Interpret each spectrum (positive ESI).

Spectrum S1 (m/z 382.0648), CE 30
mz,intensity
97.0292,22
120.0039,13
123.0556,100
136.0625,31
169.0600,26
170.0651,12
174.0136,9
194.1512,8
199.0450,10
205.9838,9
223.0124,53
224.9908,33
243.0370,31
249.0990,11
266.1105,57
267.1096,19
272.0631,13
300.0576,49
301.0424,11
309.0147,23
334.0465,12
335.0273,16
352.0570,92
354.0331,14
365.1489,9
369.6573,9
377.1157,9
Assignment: Formula only (level 4): ion C16H14F2N3O4S+; adduct uncertain. RT 96 s.
Peak formulas, by exact mass: m/z 352.0570 C15H12F2N3O3S+; m/z 334.0465 C15H10F2N3O2S+; m/z 309.0147 C13H7F2N2O3S+; m/z 301.0424 C15H7F2N2O3+; m/z 272.0631 C14H8F2N3O+; m/z 266.1105 C13H14F2N3O+; m/z 243.0370 C13H5F2N2O+; m/z 223.0124 C7H7F2NO3S+•; m/z 205.9838 C5H2F2N3O2S+; m/z 123.0556 C6H7N2O+

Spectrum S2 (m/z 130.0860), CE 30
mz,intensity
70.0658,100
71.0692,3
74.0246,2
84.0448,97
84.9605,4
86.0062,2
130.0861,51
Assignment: Ion formula C6H12NO2+; adduct and structure open. Possibly formed in the source. Estimated probability 0.99. RT 99 s.
Peak formulas, by exact mass: m/z 130.0861 precursor; m/z 84.0448 C4H6NO+; m/z 70.0658 C4H8N+

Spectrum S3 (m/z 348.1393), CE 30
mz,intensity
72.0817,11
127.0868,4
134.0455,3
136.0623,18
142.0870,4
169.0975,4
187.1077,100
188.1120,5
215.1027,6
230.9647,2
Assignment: Ion C13H22N3O8+, likely [M+H]+ of C13H21N3O8; structure open. Class: Polypeptides. Estimated probability 0.99. RT 130 s.
Peak formulas, by exact mass: m/z 215.1027 C9H15N2O4+; m/z 187.1077 C8H15N2O3+; m/z 169.0975 C8H13N2O2+; m/z 142.0870 C7H12NO2+; m/z 127.0868 C6H11N2O+; m/z 72.0817 C4H10N+
Structure candidates for C13H21N3O8 [M+H]+, most likely first: Asp-Val-Asp, CC(C)C(NC(=O)C(N)CC(=O)O)C(=O)NC(CC(=O)O)C(=O)O, p=0.44; none of these, p=0.56

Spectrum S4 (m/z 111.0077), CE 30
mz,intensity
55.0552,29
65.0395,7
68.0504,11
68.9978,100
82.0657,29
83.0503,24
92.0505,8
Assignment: Ion formula C5H3O3+; adduct and structure open. Possibly formed in the source. Estimated probability 0.97. RT 109 s.
Peak formulas, by exact mass: m/z 68.9978 C3HO2+

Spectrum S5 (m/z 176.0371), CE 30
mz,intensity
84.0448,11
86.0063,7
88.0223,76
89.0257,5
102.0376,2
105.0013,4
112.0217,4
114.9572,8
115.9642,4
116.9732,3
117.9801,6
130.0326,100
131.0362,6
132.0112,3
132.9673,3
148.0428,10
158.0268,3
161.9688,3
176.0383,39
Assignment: Ion formula C6H10NO3S+; adduct and structure open. Possibly formed in the source. Estimated probability 0.97. RT 152 s.
Peak formulas, by exact mass: m/z 176.0383 precursor; m/z 148.0428 C5H10NO2S+; m/z 130.0326 C5H8NOS+; m/z 112.0217 C5H6NS+; m/z 105.0013 C3H5O2S+; m/z 88.0223 C3H6NS+; m/z 86.0063 C3H4NS+; m/z 84.0448 C4H6NO+

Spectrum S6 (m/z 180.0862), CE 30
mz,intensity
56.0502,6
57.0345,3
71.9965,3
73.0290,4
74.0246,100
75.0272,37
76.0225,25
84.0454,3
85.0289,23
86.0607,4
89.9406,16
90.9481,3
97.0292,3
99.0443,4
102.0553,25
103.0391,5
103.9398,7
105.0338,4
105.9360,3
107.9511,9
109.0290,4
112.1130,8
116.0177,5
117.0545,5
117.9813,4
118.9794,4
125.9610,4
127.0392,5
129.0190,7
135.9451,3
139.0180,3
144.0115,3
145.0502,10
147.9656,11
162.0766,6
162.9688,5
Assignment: Ion formula C6H14NO5+; adduct and structure open. Estimated probability 0.96. RT 110 s.
Peak formulas, by exact mass: m/z 162.0766 C6H12NO4+; m/z 145.0502 C6H9O4+; m/z 127.0392 C6H7O3+; m/z 117.0545 C5H9O3+; m/z 103.0391 C4H7O3+; m/z 102.0553 C4H8NO2+; m/z 99.0443 C5H7O2+; m/z 85.0289 C4H5O2+; m/z 74.0246 C2H4NO2+; m/z 56.0502 C3H6N+

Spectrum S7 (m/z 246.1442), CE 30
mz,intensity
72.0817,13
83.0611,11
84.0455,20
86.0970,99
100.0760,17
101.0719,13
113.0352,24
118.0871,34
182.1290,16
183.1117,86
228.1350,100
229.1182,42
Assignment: Ion C10H20N3O4+, likely [M+H]+ of C10H19N3O4; structure open. Estimated probability 0.96. RT 143 s.
Peak formulas, by exact mass: m/z 229.1182 C10H17N2O4+; m/z 228.1350 C10H18N3O3+; m/z 182.1290 C9H16N3O+; m/z 118.0871 C5H12NO2+; m/z 113.0352 C4H5N2O2+; m/z 101.0719 C4H9N2O+; m/z 100.0760 C5H10NO+; m/z 86.0970 C5H12N+; m/z 84.0455 C4H6NO+; m/z 83.0611 C4H7N2+; m/z 72.0817 C4H10N+
Structure candidates for C10H19N3O4 [M+H]+, most likely first: Glutaminyl-Valine, CC(C)C(NC(=O)C(N)CCC(N)=O)C(=O)O, p=0.45; none of these, p=0.55

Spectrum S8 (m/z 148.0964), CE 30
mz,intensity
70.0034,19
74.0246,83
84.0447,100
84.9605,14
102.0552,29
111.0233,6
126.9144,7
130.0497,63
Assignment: Ion formula C6H14NO3+; adduct and structure open. Estimated probability 1.00. RT 96 s.
Peak formulas, by exact mass: m/z 102.0552 C4H8NO2+; m/z 84.0447 C4H6NO+; m/z 74.0246 C2H4NO2+

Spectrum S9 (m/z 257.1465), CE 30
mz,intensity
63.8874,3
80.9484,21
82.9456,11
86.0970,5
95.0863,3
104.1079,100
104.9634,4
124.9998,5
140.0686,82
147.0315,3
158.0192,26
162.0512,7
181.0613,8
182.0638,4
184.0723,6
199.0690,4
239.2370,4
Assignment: Ion formula C10H22N2NaO4+; adduct and structure open. This ion alone may not settle the call. Estimated probability 0.98. RT 95 s.
Peak formulas, by exact mass: m/z 140.0686 C5H11NNaO2+; m/z 104.1079 C5H14NO+; m/z 86.0970 C5H12N+

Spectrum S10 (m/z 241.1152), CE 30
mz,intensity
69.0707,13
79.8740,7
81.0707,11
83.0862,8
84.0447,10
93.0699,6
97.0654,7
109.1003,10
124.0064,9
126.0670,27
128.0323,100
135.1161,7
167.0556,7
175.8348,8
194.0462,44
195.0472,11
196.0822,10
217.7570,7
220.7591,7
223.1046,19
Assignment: Ion C9H18N2NaO4+, likely [M+Na]+ of C9H18N2O4; structure open. This ion alone may not settle the call. Estimated probability 0.93. RT 128 s.
Peak formulas, by exact mass: m/z 128.0323 C3H7NNaO3+; m/z 97.0654 C6H9O+; m/z 93.0699 C7H9+; m/z 84.0447 C4H6NO+; m/z 83.0862 C6H11+; m/z 81.0707 C6H9+; m/z 69.0707 C5H9+

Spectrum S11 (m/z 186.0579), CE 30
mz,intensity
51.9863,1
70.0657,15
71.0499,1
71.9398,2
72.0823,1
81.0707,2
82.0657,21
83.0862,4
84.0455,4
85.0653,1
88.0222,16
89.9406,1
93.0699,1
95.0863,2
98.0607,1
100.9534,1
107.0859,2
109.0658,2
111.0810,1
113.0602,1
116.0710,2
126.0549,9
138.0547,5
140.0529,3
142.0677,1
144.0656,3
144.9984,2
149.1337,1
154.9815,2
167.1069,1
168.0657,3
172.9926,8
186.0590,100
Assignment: Ion formula C8H12NO2S+; adduct and structure open. Estimated probability 0.98. RT 117 s.
Peak formulas, by exact mass: m/z 186.0590 precursor; m/z 140.0529 C7H10NS+; m/z 138.0547 C7H8NO2+; m/z 126.0549 C6H8NO2+; m/z 116.0710 C5H10NO2+; m/z 113.0602 C6H9O2+; m/z 111.0810 C7H11O+; m/z 109.0658 C7H9O+; m/z 107.0859 C8H11+; m/z 98.0607 C5H8NO+; m/z 95.0863 C7H11+; m/z 93.0699 C7H9+; m/z 88.0222 C3H6NS+; m/z 85.0653 C5H9O+; m/z 84.0455 C4H6NO+; m/z 83.0862 C6H11+; m/z 82.0657 C5H8N+; m/z 81.0707 C6H9+; m/z 71.0499 C4H7O+; m/z 70.0657 C4H8N+

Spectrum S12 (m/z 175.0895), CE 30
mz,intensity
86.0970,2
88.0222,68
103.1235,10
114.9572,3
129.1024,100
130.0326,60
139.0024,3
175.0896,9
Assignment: Ion formula C7H15N2OS+; adduct and structure open. Estimated probability 0.92. RT 121 s.
Peak formulas, by exact mass: m/z 175.0896 precursor; m/z 130.0326 C5H8NOS+; m/z 129.1024 C6H13N2O+; m/z 103.1235 C5H15N2+; m/z 88.0222 C3H6NS+
Structure candidates for C7H14N2OS [M+H]+, most likely first: N,N-dimethylmorpholine-4-carbothioamide, CN(C)C(=S)N1CCOCC1, p=0.06; S-(2-aminoethyl) pyrrolidine-2-carbothioate, NCCSC(=O)C1CCCN1, p=0.04; none of these, p=0.90

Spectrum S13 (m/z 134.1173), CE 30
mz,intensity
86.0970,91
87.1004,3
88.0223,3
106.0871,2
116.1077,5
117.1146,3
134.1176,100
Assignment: Ion formula C6H16NO2+; adduct and structure open. Estimated probability 1.00. RT 97 s.
Peak formulas, by exact mass: m/z 134.1176 precursor; m/z 116.1077 C6H14NO+; m/z 86.0970 C5H12N+

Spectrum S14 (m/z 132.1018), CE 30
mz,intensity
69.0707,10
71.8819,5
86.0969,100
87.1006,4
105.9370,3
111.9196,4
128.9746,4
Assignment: Ion formula C6H14NO2+; adduct and structure open. Class: Carboxylic acids and derivatives. Possibly formed in the source. Estimated probability 1.00. RT 158 s.
Peak formulas, by exact mass: m/z 86.0969 C5H12N+; m/z 69.0707 C5H9+

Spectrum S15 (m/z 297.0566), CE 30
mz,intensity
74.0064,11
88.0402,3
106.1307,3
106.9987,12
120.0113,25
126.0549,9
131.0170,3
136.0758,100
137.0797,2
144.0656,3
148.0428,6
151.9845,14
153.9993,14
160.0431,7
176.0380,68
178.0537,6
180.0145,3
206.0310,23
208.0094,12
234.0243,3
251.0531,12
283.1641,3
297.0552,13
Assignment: Ion C9H17N2O5S2+, likely [M+H]+ of C9H16N2O5S2; structure open. Estimated probability 0.95. RT 157 s.
Peak formulas, by exact mass: m/z 297.0552 precursor; m/z 251.0531 C8H15N2O3S2+; m/z 208.0094 C6H10NO3S2+; m/z 206.0310 C7H12NO2S2+; m/z 178.0537 C6H12NO3S+; m/z 176.0380 C6H10NO3S+; m/z 160.0431 C6H10NO2S+; m/z 153.9993 C3H8NO2S2+; m/z 151.9845 C3H6NO2S2+; m/z 148.0428 C5H10NO2S+; m/z 136.0758 C8H10NO+; m/z 126.0549 C6H8NO2+; m/z 120.0113 C3H6NO2S+; m/z 74.0064 C2H4NS+

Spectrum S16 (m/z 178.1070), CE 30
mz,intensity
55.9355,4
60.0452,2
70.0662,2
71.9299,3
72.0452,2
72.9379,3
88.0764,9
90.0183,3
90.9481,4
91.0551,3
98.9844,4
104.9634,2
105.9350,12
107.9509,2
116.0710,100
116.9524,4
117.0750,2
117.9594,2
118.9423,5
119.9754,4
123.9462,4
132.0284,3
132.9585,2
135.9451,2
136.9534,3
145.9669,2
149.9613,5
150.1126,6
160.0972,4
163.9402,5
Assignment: Ion formula C7H16NO4+; adduct and structure open. Possibly formed in the source. Estimated probability 0.95. RT 157 s.
Peak formulas, by exact mass: m/z 160.0972 C7H14NO3+; m/z 150.1126 C6H16NO3+; m/z 116.0710 C5H10NO2+; m/z 88.0764 C4H10NO+

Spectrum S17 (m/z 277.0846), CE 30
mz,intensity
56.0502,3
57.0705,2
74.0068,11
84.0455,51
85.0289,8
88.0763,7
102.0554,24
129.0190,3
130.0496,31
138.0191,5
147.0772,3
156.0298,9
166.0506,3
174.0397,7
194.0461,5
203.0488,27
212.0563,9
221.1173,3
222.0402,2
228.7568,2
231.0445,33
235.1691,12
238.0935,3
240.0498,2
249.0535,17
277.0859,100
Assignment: Ion formula C10H17N2O5S+; adduct and structure open. This ion alone may not settle the call. Estimated probability 0.92. RT 131 s.
Peak formulas, by exact mass: m/z 277.0859 precursor; m/z 231.0445 C8H11N2O4S+; m/z 212.0563 C9H10NO5+; m/z 203.0488 C7H11N2O3S+; m/z 194.0461 C9H8NO4+; m/z 174.0397 C6H8NO5+; m/z 166.0506 C8H8NO3+; m/z 156.0298 C6H6NO4+; m/z 147.0772 C5H11N2O3+; m/z 138.0191 C6H4NO3+; m/z 130.0496 C5H8NO3+; m/z 129.0190 C5H5O4+; m/z 102.0554 C4H8NO2+; m/z 88.0763 C4H10NO+; m/z 85.0289 C4H5O2+; m/z 84.0455 C4H6NO+; m/z 74.0068 C2H4NS+; m/z 57.0705 C4H9+; m/z 56.0502 C3H6N+

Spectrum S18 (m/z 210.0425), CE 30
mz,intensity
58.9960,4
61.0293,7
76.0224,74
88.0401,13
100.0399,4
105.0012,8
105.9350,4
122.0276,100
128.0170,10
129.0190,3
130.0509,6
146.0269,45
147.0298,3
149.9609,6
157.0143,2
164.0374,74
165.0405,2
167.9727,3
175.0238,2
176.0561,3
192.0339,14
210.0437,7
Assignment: Ion C6H12NO5S+, likely [M+H]+ of C6H11NO5S; structure open. Estimated probability 1.00. RT 131 s.
Peak formulas, by exact mass: m/z 210.0437 precursor; m/z 192.0339 C6H10NO4S+; m/z 164.0374 C5H10NO3S+; m/z 146.0269 C5H8NO2S+; m/z 130.0509 C5H8NO3+; m/z 128.0170 C5H6NOS+; m/z 122.0276 C3H8NO2S+; m/z 105.0012 C3H5O2S+; m/z 88.0401 C3H6NO2+; m/z 76.0224 C2H6NS+; m/z 61.0293 C2H5O2+
Structure candidates for C6H11NO5S [M+H]+, most likely first: 2-(2,3-dihydroxypropanoylamino)-3-sulfanylpropanoic acid, O=C(NC(CS)C(=O)O)C(O)CO (in silico), p=0.16; 2-amino-3-(2,3-dihydroxypropanoylsulfanyl)propanoic acid, NC(CSC(=O)C(O)CO)C(=O)O, p=0.04; (2-amino-3-sulfanylpropanoyl) 2,3-dihydroxypropanoate, NC(CS)C(=O)OC(=O)C(O)CO, p=0.04; none of these, p=0.76

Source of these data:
Organism: Homo sapiens
Acquired on: Agilent 6545 QTOF
Preparation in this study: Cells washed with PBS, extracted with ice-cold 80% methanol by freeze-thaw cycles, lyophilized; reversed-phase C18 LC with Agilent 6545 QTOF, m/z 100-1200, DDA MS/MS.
Genotype: KDM2B knockdown (shKDM2B)
Extract: 80% methanol
Strain: MDA-MB-231
Material: breast cancer cells
Sample: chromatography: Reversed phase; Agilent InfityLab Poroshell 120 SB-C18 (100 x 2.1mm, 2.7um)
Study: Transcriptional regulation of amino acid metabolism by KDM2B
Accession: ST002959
